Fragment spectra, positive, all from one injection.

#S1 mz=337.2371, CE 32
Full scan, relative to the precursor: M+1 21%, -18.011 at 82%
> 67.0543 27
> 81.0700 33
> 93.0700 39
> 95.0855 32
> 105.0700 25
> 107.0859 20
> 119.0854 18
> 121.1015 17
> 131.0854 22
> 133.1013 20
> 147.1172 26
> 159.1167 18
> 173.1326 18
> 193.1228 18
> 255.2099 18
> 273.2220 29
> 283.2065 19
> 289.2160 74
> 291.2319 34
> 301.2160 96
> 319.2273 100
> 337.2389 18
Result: Composition C20H33O4+; not identified further. Eluted at 12.4 min.
Peak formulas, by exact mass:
  337.2389 C20H33O4+ precursor
  319.2273 C20H31O3+ (loss of H2O)
  301.2160 C20H29O2+ (loss of 2 H2O)
  291.2319 C19H31O2+ (loss of CH2O2)
  289.2160 C19H29O2+ (loss of CH4O2)
  283.2065 C20H27O+ (loss of 3 H2O)
  273.2220 C19H29O+ (loss of CH2O2 + H2O)
  193.1228 C12H17O2+
  173.1326 C13H17+
  159.1167 C12H15+
  147.1172 C11H15+
  133.1013 C10H13+
  131.0854 C10H11+
  121.1015 C9H13+
  119.0854 C9H11+
  107.0859 C8H11+
  105.0700 C8H9+
  95.0855 C7H11+
  93.0700 C7H9+
  81.0700 C6H9+
  67.0543 C5H7+

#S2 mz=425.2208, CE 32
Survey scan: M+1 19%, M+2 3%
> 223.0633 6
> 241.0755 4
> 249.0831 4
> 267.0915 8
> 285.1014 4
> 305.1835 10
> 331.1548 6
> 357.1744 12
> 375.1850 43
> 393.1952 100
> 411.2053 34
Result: Unassigned. Eluted at 12.4 min.

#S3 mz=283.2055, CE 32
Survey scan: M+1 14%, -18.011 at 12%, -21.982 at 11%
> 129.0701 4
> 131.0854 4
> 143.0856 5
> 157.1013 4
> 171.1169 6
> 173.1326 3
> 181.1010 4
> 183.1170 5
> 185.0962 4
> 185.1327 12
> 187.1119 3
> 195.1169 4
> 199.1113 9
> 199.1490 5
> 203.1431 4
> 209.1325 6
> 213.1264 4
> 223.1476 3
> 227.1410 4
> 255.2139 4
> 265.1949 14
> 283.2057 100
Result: Composition C20H27O+; not identified further. Possibly formed in the source. Eluted at 12.4 min.
Peak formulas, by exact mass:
  283.2057 C20H27O+ precursor
  265.1949 C20H25+ (loss of H2O)
  223.1476 C17H19+ (loss of C3H8O)
  209.1325 C16H17+ (loss of C4H10O)
  203.1431 C14H19O+ (loss of C6H8)
  199.1490 C15H19+ (loss of C5H8O)
  199.1113 C14H15O+ (loss of C6H12)
  195.1169 C15H15+ (loss of C5H12O)
  187.1119 C13H15O+ (loss of C7H12)
  185.1327 C14H17+ (loss of C6H10O)
  185.0962 C13H13O+ (loss of C7H14)
  183.1170 C14H15+
  181.1010 C14H13+
  173.1326 C13H17+
  171.1169 C13H15+
  157.1013 C12H13+
  143.0856 C11H11+
  131.0854 C10H11+
  129.0701 C10H9+

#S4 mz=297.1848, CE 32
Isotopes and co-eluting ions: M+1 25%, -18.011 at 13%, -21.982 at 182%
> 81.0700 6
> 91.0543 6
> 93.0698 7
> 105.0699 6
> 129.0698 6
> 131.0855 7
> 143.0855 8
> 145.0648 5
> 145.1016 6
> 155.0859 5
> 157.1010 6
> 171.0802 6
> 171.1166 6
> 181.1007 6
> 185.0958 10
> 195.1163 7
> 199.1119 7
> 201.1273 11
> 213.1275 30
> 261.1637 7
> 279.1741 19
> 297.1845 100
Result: Composition C20H25O2+; not identified further. Eluted at 12.4 min.
Peak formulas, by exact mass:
  297.1845 C20H25O2+ precursor
  279.1741 C20H23O+ (loss of H2O)
  261.1637 C20H21+ (loss of 2 H2O)
  213.1275 C15H17O+ (loss of C5H8O)
  201.1273 C14H17O+ (loss of C6H8O)
  199.1119 C14H15O+ (loss of C6H10O)
  195.1163 C15H15+
  185.0958 C13H13O+
  181.1007 C14H13+
  171.1166 C13H15+
  171.0802 C12H11O+
  157.1010 C12H13+
  155.0859 C12H11+
  145.1016 C11H13+
  145.0648 C10H9O+
  143.0855 C11H11+
  131.0855 C10H11+
  129.0698 C10H9+
  105.0699 C8H9+
  93.0698 C7H9+
  91.0543 C7H7+
  81.0700 C6H9+

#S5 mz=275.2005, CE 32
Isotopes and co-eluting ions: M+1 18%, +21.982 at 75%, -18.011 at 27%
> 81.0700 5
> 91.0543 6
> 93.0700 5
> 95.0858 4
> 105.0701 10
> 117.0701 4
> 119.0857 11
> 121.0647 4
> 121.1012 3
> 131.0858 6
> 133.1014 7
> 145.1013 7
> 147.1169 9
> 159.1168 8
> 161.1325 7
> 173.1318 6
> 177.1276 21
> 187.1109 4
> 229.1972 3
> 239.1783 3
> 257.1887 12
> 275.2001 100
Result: Composition C18H27O2+; not identified further. Eluted at 12.4 min.
Peak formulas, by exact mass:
  275.2001 C18H27O2+ precursor
  187.1109 C13H15O+ (loss of C5H12O)
  177.1276 C12H17O+ (loss of C6H10O)
  173.1318 C13H17+
  161.1325 C12H17+
  159.1168 C12H15+
  147.1169 C11H15+
  145.1013 C11H13+
  133.1014 C10H13+
  131.0858 C10H11+
  121.1012 C9H13+
  121.0647 C8H9O+
  119.0857 C9H11+
  117.0701 C9H9+
  105.0701 C8H9+
  95.0858 C7H11+
  93.0700 C7H9+
  91.0543 C7H7+
  81.0700 C6H9+
Structure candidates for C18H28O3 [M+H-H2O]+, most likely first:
  FA 18:4+1O, CCC=CCC1C(=O)C=CC1CCCCCCCC(=O)O 0.12
  10-OPDA, CCC=CCC1C=CC(=O)C1CCCCCCCC(=O)O 0.03
  something else 0.85

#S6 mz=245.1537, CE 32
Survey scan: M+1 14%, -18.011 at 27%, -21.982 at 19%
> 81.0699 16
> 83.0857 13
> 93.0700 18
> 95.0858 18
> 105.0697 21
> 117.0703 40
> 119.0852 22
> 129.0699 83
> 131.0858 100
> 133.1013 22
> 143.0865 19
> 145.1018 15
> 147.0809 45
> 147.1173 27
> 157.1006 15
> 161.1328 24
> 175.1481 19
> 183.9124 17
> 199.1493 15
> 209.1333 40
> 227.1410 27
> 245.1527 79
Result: Composition C16H21O2+; not identified further. Eluted at 12.4 min.
Peak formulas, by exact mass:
  245.1527 C16H21O2+ precursor
  209.1333 C16H17+ (loss of 2 H2O)
  199.1493 C15H19+ (loss of CH2O2)
  175.1481 C13H19+ (loss of C3H2O2)
  161.1328 C12H17+ (loss of C4H4O2)
  157.1006 C12H13+ (loss of C4H8O2)
  147.1173 C11H15+ (loss of C5H6O2)
  147.0809 C10H11O+ (loss of C6H10O)
  145.1018 C11H13+
  143.0865 C11H11+
  133.1013 C10H13+
  131.0858 C10H11+
  129.0699 C10H9+
  119.0852 C9H11+
  117.0703 C9H9+
  105.0697 C8H9+
  95.0858 C7H11+
  93.0700 C7H9+
  83.0857 C6H11+
  81.0699 C6H9+

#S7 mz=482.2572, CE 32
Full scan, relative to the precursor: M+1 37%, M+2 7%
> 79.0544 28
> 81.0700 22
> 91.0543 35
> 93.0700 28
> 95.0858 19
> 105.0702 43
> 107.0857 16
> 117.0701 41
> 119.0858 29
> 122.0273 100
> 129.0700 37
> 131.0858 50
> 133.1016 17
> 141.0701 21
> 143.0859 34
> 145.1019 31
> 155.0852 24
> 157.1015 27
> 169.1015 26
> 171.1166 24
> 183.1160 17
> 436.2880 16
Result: Ion C25H40NO6S+, likely [M+H]+ of C25H39NO6S; structure open. Eluted at 12.4 min.
Peak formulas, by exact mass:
  171.1166 C13H15+
  169.1015 C13H13+
  157.1015 C12H13+
  155.0852 C12H11+
  145.1019 C11H13+
  143.0859 C11H11+
  141.0701 C11H9+
  133.1016 C10H13+
  131.0858 C10H11+
  129.0700 C10H9+
  122.0273 C3H8NO2S+
  119.0858 C9H11+
  117.0701 C9H9+
  107.0857 C8H11+
  105.0702 C8H9+
  95.0858 C7H11+
  93.0700 C7H9+
  91.0543 C7H7+
  81.0700 C6H9+
  79.0544 C6H7+

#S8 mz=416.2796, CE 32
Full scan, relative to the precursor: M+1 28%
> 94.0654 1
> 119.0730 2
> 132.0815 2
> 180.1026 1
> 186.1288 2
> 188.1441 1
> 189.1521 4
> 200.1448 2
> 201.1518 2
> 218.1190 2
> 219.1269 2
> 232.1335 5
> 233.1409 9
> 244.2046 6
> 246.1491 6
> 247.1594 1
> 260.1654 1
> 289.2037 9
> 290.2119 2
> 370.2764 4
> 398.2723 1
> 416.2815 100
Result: Composition C25H38NO4+; not identified further. Eluted at 12.4 min.
Peak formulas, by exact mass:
  416.2815 C25H38NO4+ precursor
  290.2119 C18H28NO2+
  289.2037 C18H27NO2+•
  260.1654 C16H22NO2+
  246.1491 C15H20NO2+
  233.1409 C14H19NO2+•
  232.1335 C14H18NO2+
  201.1518 C14H19N+•
  189.1521 C13H19N+•
  188.1441 C13H18N+
  186.1288 C13H16N+
  180.1026 C10H14NO2+
  132.0815 C9H10N+
  119.0730 C8H9N+•
  94.0654 C6H8N+

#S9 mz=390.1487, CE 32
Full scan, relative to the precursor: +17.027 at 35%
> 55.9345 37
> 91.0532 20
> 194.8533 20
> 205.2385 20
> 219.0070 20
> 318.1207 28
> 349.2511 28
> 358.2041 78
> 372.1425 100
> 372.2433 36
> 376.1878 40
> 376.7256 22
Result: Unassigned. Eluted at 12.4 min.

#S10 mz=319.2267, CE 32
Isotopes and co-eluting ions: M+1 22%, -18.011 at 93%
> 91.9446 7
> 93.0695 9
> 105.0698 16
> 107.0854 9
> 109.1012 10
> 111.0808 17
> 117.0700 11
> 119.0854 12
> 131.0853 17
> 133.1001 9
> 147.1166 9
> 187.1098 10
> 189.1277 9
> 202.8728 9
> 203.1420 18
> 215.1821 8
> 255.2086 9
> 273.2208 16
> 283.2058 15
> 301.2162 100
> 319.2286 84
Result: Composition C20H31O3+; not identified further. Eluted at 12.5 min.
Peak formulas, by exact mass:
  319.2286 C20H31O3+ precursor
  301.2162 C20H29O2+ (loss of H2O)
  283.2058 C20H27O+ (loss of 2 H2O)
  273.2208 C19H29O+ (loss of CH2O2)
  189.1277 C13H17O+
  147.1166 C11H15+
  131.0853 C10H11+
  119.0854 C9H11+
  117.0700 C9H9+
  111.0808 C7H11O+
  109.1012 C8H13+
  107.0854 C8H11+
  105.0698 C8H9+
  93.0695 C7H9+

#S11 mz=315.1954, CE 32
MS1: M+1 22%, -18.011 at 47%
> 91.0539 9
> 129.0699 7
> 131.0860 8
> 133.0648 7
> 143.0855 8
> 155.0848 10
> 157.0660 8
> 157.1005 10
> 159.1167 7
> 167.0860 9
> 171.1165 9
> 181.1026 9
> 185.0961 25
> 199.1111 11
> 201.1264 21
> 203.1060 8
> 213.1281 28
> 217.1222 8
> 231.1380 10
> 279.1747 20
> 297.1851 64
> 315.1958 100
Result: Composition C20H27O3+; not identified further. Possibly formed in the source. Eluted at 12.5 min.
Peak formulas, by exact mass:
  315.1958 C20H27O3+ precursor
  297.1851 C20H25O2+ (loss of H2O)
  279.1747 C20H23O+ (loss of 2 H2O)
  231.1380 C15H19O2+ (loss of C5H8O)
  217.1222 C14H17O2+ (loss of C6H10O)
  213.1281 C15H17O+
  203.1060 C13H15O2+
  199.1111 C14H15O+
  185.0961 C13H13O+
  171.1165 C13H15+
  167.0860 C13H11+
  159.1167 C12H15+
  157.1005 C12H13+
  155.0848 C12H11+
  143.0855 C11H11+
  133.0648 C9H9O+
  131.0860 C10H11+
  129.0699 C10H9+
  91.0539 C7H7+

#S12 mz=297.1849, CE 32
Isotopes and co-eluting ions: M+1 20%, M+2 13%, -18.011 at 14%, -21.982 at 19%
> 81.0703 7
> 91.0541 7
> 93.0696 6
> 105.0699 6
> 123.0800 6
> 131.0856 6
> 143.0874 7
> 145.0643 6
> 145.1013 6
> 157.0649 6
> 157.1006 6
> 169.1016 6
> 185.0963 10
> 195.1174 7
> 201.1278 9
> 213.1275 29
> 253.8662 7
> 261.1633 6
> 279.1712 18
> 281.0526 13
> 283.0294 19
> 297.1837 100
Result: Composition C20H25O2+; not identified further. Eluted at 12.5 min.
Peak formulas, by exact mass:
  297.1837 C20H25O2+ precursor
  261.1633 C20H21+ (loss of 2 H2O)
  213.1275 C15H17O+ (loss of C5H8O)
  201.1278 C14H17O+ (loss of C6H8O)
  195.1174 C15H15+
  185.0963 C13H13O+
  169.1016 C13H13+
  157.1006 C12H13+
  157.0649 C11H9O+
  145.1013 C11H13+
  145.0643 C10H9O+
  131.0856 C10H11+
  123.0800 C8H11O+
  105.0699 C8H9+
  93.0696 C7H9+
  91.0541 C7H7+
  81.0703 C6H9+

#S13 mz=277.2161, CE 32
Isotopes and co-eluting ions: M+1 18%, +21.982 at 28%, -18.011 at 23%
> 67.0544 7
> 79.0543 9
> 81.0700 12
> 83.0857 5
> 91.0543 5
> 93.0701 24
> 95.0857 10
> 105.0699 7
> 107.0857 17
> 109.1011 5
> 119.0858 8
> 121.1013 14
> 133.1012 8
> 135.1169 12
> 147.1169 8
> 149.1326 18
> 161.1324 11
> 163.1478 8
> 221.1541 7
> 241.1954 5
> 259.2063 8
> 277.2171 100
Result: Composition C18H29O2+; not identified further. Eluted at 12.5 min.
Peak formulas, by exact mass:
  277.2171 C18H29O2+ precursor
  259.2063 C18H27O+ (loss of H2O)
  241.1954 C18H25+ (loss of 2 H2O)
  221.1541 C14H21O2+ (loss of C4H8)
  163.1478 C12H19+
  161.1324 C12H17+
  149.1326 C11H17+
  147.1169 C11H15+
  135.1169 C10H15+
  133.1012 C10H13+
  121.1013 C9H13+
  119.0858 C9H11+
  109.1011 C8H13+
  107.0857 C8H11+
  105.0699 C8H9+
  95.0857 C7H11+
  93.0701 C7H9+
  91.0543 C7H7+
  83.0857 C6H11+
  81.0700 C6H9+
  79.0543 C6H7+
  67.0544 C5H7+

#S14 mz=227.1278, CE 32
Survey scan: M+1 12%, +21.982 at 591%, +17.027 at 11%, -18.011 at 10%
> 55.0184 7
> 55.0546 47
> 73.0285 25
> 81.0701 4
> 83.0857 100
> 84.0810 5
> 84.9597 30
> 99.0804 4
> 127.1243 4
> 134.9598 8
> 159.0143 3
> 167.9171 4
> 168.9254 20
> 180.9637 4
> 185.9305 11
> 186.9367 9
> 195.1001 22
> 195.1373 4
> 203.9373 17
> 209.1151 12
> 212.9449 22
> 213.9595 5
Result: Ion C12H19O4+, likely [M+H]+ of C12H18O4; structure open. Eluted at 12.5 min.
Peak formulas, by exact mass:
  83.0857 C6H11+
  73.0285 C3H5O2+
  55.0546 C4H7+
  55.0184 C3H3O+
Structure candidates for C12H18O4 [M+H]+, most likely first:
  1,6-Bis(acryloyloxy)hexane, C=CC(=O)OCCCCCCOC(=O)C=C 0.29
  (3-methyl-5-prop-2-enoyloxypentyl) prop-2-enoate, C=CC(=O)OCCC(C)CCOC(=O)C=C 0.06
  something else 0.65

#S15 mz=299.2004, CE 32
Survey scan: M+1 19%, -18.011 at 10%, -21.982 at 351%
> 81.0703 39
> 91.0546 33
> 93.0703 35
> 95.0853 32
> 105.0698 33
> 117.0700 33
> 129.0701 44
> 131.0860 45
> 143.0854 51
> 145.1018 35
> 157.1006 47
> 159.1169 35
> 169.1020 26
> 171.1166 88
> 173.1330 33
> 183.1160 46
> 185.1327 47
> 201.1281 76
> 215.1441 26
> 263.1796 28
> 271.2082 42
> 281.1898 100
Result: Composition C20H27O2+; not identified further. Eluted at 12.5 min.
Peak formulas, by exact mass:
  281.1898 C20H25O+ (loss of H2O)
  263.1796 C20H23+ (loss of 2 H2O)
  215.1441 C15H19O+ (loss of C5H8O)
  201.1281 C14H17O+ (loss of C6H10O)
  185.1327 C14H17+
  183.1160 C14H15+
  173.1330 C13H17+
  171.1166 C13H15+
  169.1020 C13H13+
  159.1169 C12H15+
  157.1006 C12H13+
  145.1018 C11H13+
  143.0854 C11H11+
  131.0860 C10H11+
  129.0701 C10H9+
  117.0700 C9H9+
  105.0698 C8H9+
  95.0853 C7H11+
  93.0703 C7H9+
  91.0546 C7H7+
  81.0703 C6H9+
Structure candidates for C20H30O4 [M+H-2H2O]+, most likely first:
  Prostaglandin J2, CCCCCC(O)C=CC1C(=O)C=CC1CC=CCCCC(=O)O 0.12
  something else 0.88

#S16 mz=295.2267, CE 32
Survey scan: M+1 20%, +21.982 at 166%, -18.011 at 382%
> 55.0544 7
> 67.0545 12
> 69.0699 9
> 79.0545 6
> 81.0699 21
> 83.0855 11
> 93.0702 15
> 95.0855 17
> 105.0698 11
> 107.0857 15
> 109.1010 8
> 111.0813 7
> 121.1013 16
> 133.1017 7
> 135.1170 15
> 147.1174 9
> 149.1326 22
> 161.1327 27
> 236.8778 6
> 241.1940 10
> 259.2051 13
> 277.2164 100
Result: Composition C18H31O3+; not identified further. Eluted at 12.5 min.
Peak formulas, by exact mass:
  277.2164 C18H29O2+ (loss of H2O)
  259.2051 C18H27O+ (loss of 2 H2O)
  161.1327 C12H17+
  149.1326 C11H17+
  147.1174 C11H15+
  135.1170 C10H15+
  133.1017 C10H13+
  121.1013 C9H13+
  111.0813 C7H11O+
  109.1010 C8H13+
  107.0857 C8H11+
  105.0698 C8H9+
  95.0855 C7H11+
  93.0702 C7H9+
  83.0855 C6H11+
  81.0699 C6H9+
  79.0545 C6H7+
  69.0699 C5H9+
  67.0545 C5H7+
  55.0544 C4H7+

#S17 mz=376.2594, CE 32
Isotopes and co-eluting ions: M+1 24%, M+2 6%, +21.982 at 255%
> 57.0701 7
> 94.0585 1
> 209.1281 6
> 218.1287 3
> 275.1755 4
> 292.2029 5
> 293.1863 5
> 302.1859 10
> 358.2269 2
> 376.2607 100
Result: Composition C21H34N3O3+; not identified further. Eluted at 12.5 min.
Peak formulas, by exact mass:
  376.2607 C21H34N3O3+ precursor
  302.1859 C17H24N3O2+ (loss of C4H10O)
  293.1863 C16H25N2O3+ (loss of C5H9N)
  292.2029 C16H26N3O2+ (loss of C5H8O)
  275.1755 C16H23N2O2+
  218.1287 C12H16N3O+
  209.1281 C11H17N2O2+
  57.0701 C4H9+

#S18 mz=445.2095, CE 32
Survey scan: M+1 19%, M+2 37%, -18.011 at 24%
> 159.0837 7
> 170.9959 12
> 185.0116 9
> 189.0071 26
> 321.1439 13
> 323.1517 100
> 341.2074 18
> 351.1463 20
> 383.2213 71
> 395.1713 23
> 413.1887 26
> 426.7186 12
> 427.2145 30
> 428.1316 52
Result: No annotation. Eluted at 12.5 min.

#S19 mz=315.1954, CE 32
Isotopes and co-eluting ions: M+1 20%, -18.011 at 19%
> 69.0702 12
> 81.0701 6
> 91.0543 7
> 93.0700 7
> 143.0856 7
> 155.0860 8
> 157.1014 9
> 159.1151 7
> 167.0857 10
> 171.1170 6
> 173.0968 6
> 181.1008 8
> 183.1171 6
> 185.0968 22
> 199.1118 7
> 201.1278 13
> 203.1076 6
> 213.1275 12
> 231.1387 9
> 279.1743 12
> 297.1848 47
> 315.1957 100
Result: Composition C20H27O3+; not identified further. Eluted at 12.5 min.
Peak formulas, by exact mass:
  315.1957 C20H27O3+ precursor
  297.1848 C20H25O2+ (loss of H2O)
  279.1743 C20H23O+ (loss of 2 H2O)
  231.1387 C15H19O2+ (loss of C5H8O)
  213.1275 C15H17O+
  203.1076 C13H15O2+
  201.1278 C14H17O+
  199.1118 C14H15O+
  185.0968 C13H13O+
  183.1171 C14H15+
  181.1008 C14H13+
  173.0968 C12H13O+
  171.1170 C13H15+
  167.0857 C13H11+
  157.1014 C12H13+
  155.0860 C12H11+
  143.0856 C11H11+
  93.0700 C7H9+
  91.0543 C7H7+
  81.0701 C6H9+
  69.0702 C5H9+

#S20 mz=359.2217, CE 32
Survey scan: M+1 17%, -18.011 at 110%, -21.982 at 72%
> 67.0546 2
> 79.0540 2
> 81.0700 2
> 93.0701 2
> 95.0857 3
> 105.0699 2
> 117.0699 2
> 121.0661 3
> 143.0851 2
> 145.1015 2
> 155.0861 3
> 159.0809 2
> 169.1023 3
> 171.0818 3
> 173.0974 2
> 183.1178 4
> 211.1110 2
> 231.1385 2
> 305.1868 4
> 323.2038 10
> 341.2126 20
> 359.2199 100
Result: Composition C22H31O4+; not identified further. Eluted at 12.5 min.
Peak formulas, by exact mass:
  359.2199 C22H31O4+ precursor
  341.2126 C22H29O3+ (loss of H2O)
  231.1385 C15H19O2+
  211.1110 C15H15O+
  183.1178 C14H15+
  159.0809 C11H11O+
  155.0861 C12H11+
  145.1015 C11H13+
  143.0851 C11H11+
  117.0699 C9H9+
  105.0699 C8H9+
  95.0857 C7H11+
  93.0701 C7H9+
  81.0700 C6H9+
  79.0540 C6H7+
  67.0546 C5H7+
Structure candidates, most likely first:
  Canrenoic acid, CC12CCC(=O)C=C1C=CC1C2CCC2(C)C1CCC2(O)CCC(=O)O as [M+H]+ 0.27
  17-hydroxy-E4-neuroprostane, CCC=CCC(O)C=CC1C(O)CC(=O)C1CC=CCC=CCCC(=O)O as [M+H-H2O]+ 0.07
  CCC1C(O)CC(=O)C1C=CC(O)CC=CCC=CCC=CCCC(=O)O as [M+H-H2O]+ 0.04
  something else 0.62

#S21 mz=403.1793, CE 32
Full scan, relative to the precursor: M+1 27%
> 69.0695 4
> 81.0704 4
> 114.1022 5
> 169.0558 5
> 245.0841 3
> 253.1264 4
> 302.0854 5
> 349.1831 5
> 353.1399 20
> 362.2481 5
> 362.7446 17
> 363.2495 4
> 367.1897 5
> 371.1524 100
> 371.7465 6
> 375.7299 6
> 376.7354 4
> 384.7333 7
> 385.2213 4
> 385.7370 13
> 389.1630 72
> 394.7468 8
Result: Unknown. Eluted at 12.5 min.

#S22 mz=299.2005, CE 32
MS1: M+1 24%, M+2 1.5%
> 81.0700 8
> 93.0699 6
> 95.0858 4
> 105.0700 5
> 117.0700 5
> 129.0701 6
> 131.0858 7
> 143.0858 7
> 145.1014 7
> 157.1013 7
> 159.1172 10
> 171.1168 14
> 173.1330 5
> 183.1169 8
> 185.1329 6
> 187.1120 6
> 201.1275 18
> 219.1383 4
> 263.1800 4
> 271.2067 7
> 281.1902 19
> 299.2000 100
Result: Composition C20H27O2+; not identified further. Eluted at 12.6 min.
Peak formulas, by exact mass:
  299.2000 C20H27O2+ precursor
  281.1902 C20H25O+ (loss of H2O)
  271.2067 C19H27O+ (loss of CO)
  263.1800 C20H23+ (loss of 2 H2O)
  219.1383 C14H19O2+ (loss of C6H8)
  201.1275 C14H17O+ (loss of C6H10O)
  187.1120 C13H15O+
  185.1329 C14H17+
  183.1169 C14H15+
  173.1330 C13H17+
  171.1168 C13H15+
  159.1172 C12H15+
  157.1013 C12H13+
  145.1014 C11H13+
  143.0858 C11H11+
  131.0858 C10H11+
  129.0701 C10H9+
  117.0700 C9H9+
  105.0700 C8H9+
  95.0858 C7H11+
  93.0699 C7H9+
  81.0700 C6H9+

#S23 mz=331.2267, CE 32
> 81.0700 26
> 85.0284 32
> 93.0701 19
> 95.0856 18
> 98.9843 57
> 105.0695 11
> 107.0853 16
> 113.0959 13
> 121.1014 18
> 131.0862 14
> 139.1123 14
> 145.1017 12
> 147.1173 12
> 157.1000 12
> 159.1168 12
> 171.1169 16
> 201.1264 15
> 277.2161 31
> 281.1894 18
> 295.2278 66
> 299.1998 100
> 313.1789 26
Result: Composition C21H31O3+; not identified further. Eluted at 12.6 min.
Peak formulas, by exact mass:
  299.1998 C20H27O2+ (loss of CH4O)
  281.1894 C20H25O+ (loss of CH6O2)
  277.2161 C18H29O2+ (loss of C3H2O)
  171.1169 C13H15+
  159.1168 C12H15+
  147.1173 C11H15+
  145.1017 C11H13+
  139.1123 C9H15O+
  131.0862 C10H11+
  121.1014 C9H13+
  113.0959 C7H13O+
  107.0853 C8H11+
  105.0695 C8H9+
  95.0856 C7H11+
  93.0701 C7H9+
  85.0284 C4H5O2+
  81.0700 C6H9+

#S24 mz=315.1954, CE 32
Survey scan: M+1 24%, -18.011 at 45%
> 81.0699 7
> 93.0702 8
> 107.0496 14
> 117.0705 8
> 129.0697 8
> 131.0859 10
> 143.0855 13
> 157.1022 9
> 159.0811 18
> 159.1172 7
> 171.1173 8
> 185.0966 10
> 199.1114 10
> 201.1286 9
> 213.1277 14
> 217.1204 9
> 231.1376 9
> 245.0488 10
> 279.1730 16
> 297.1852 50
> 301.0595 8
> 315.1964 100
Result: Composition C20H27O3+; not identified further. Eluted at 12.6 min.
Peak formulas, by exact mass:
  315.1964 C20H27O3+ precursor
  297.1852 C20H25O2+ (loss of H2O)
  231.1376 C15H19O2+ (loss of C5H8O)
  213.1277 C15H17O+
  199.1114 C14H15O+
  185.0966 C13H13O+
  171.1173 C13H15+
  159.1172 C12H15+
  159.0811 C11H11O+
  157.1022 C12H13+
  143.0855 C11H11+
  131.0859 C10H11+
  129.0697 C10H9+
  117.0705 C9H9+
  107.0496 C7H7O+
  93.0702 C7H9+
  81.0699 C6H9+
Structure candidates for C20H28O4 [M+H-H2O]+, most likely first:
  PGB3 (LMFA03010141), CCC=CCC(O)C=CC1=C(CC=CCCCC(=O)O)C(=O)CC1 0.15
  something else 0.85

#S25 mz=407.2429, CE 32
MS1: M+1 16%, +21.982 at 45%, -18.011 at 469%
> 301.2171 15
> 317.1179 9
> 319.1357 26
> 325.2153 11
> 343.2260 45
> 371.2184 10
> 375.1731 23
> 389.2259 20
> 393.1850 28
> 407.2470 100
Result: Unknown. Eluted at 12.6 min.

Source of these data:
Organism: Homo sapiens
MS platform: Thermo Q Exactive HF-X Orbitrap
Sample: birth outcome: Not-live birth; material: seminal plasma; clinical group: low semen quality; chromatography: Reversed phase; Acquity UPLC HSS T3 C18 (100 x 2.1mm, 1.8um)
Data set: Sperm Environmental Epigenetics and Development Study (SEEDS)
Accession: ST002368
